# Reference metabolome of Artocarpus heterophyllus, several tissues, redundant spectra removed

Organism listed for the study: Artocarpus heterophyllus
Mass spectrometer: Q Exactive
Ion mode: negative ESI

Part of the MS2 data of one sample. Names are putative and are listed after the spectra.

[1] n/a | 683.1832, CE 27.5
357.0980:100[C19H17O7-] 387.1085:75[C20H19O8-] 167.0343:27 417.1195:25[C21H21O9-] 209.0449:21 123.0443:18 477.1403:17[C23H25O11-] 315.0875:12[C17H15O6-] 125.0234:12 239.0562:10[C11H11O6-] 119.0493:10 358.1018:9 388.1121:9 139.0392:9 189.0551:8[C11H9O3-] 81.0334:7 165.0547:7 93.0334:6 83.0126:6 179.0341:6 345.0980:6[C18H17O7-] 459.1298:6[C23H23O10-]
[2] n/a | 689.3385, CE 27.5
291.1965:100[C18H27O3-] 397.1347:50[C15H25O12-] 71.0125:33 59.0125:29 415.1453:28[C15H27O13-] 209.1177:27 101.0232:18 89.0232:18 113.0232:12 263.2010:9 689.3431:9[precursor] 211.1338:9[C12H19O3-] 235.0822:7[C9H15O7-] 225.1128:7[C12H17O4-] 125.0234:7 292.1987:7 273.1870:6[C18H25O2-] 395.1694:6 125.0959:5 85.0281:5 119.0340:5 171.1015:5
[3] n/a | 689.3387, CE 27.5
291.1966:100[C18H27O3-] 397.1350:42[C15H25O12-] 59.0125:33 71.0125:27 415.1454:25[C15H27O13-] 89.0232:19 209.1177:19 101.0232:18 113.0232:10 111.0804:8 292.1997:8 125.0234:7 689.3355:7[precursor] 119.0338:7 235.0821:6[C9H15O7-] 171.1020:6 85.0283:6 195.1387:5[C12H19O2-] 225.1125:5 253.0927:4[C9H17O8-] 87.0074:4 141.0165:4
[4] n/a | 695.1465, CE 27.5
309.0403:100[C17H9O6-] 327.0508:91[C17H11O7-] 357.0612:45[C18H13O8-] 651.1563:39[C29H31O17- loss of CO2] 307.1395:37 429.0823:35[C21H17O10-] 531.1138:32 133.0285:25 297.0403:16[C16H9O6-] 145.0859:16 299.0557:15 298.0475:11 175.0025:10 284.0327:10 59.0123:9 310.0442:9 285.0405:9[C15H9O6-] 328.0542:7 71.0125:6 652.1592:6 267.0298:5 70.0829:5
[5] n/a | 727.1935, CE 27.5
87.0075:100 85.0282:74 175.0240:52[C5H2F3N4-] 59.0125:40 199.0241:34 223.0453:32[C6H6F3N4O2-] 97.0284:30[C3H3N3O-•] 113.0234:24[C3H3N3O2-•] 95.0127:24[C3HN3O-•] 71.0125:22 217.0348:19 111.0077:16[C3HN3O2-•] 127.0389:16 73.0283:15 303.0722:13 387.0945:13 115.0024:11 139.0026:11[C4HN3O3-•] 69.0334:10 709.1869:10[C28H28F3N8O11- loss of H2O] 57.0332:9 109.0281:9[C4H4F3-]
[6] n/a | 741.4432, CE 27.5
279.2329:100[C18H31O2-] 741.4431:67[precursor] 225.1128:40[C12H17O4-] 171.1018:24 207.1022:19[C12H15O3-] 201.1126:13 280.2361:10 253.0934:9[C9H17O8-] 99.0077:7 59.0126:7 71.0125:7 181.1232:7[C11H17O2-] 199.1336:6[C11H19O3-] 243.1231:6 723.4297:6 163.1118:6 461.2033:5[C21H33O11-] 125.0961:5 101.0233:4 235.0819:4[C9H15O7-] 113.0229:3
[7] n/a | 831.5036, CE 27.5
831.5031:100[precursor] 78.9578:95 255.2328:67[C16H31O2-] 241.0116:44[C6H10O8P-] 277.2173:42[C18H29O2-] 152.9950:25 96.9684:20 391.2252:10[C19H36O6P-] 553.2784:10[C25H46O11P-] 223.0008:9[C6H8O7P-] 59.0125:5 256.2354:4 278.2208:3
[8] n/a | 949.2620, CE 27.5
293.0455:100[C17H9O5-] 593.1511:72[C27H29O15-] 413.0877:32[C21H17O9-] 594.1544:9 117.0334:8 175.0028:8 294.0491:7 173.0237:5 311.0557:5 71.0126:3

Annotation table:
1 (683.1832): Likely formula C30H36O18 ([M-H]-, ion C30H35O18-).
2 (689.3385): The ion is C33H53O15-. Likely class: Fatty Acyls.
3 (689.3387): The ion is C33H53O15-. Likely class: Fatty Acyls.
4 (695.1465): Likely formula C30H32O19 ([M-H]-, ion C30H31O19-). Likely class: Flavonoids.
Ranked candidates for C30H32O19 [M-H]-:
  0.19 O=C(O)CC(=O)OCC1OC(OC2C(c3c(O)cc(O)c4c(=O)cc(-c5ccc(O)c(O)c5)oc34)OC(CO)C(O)C2O)C(O)C(O)C1O (in silico)
  0.81 other
5 (727.1935): Formula C28H31F3N8O12 ([M-H]-), rings plus double bonds: 16. No structure assigned.
6 (741.4432): Likely formula C39H66O13 ([M-H]-, ion C39H65O13-).
7 (831.5036): Level 3: PI 16:0_18:3 | C43H77O13P | [M-H]-. Double-bond positions are not determined.
8 (949.2620): The ion is C43H49O24-. Likely class: Flavonoids.
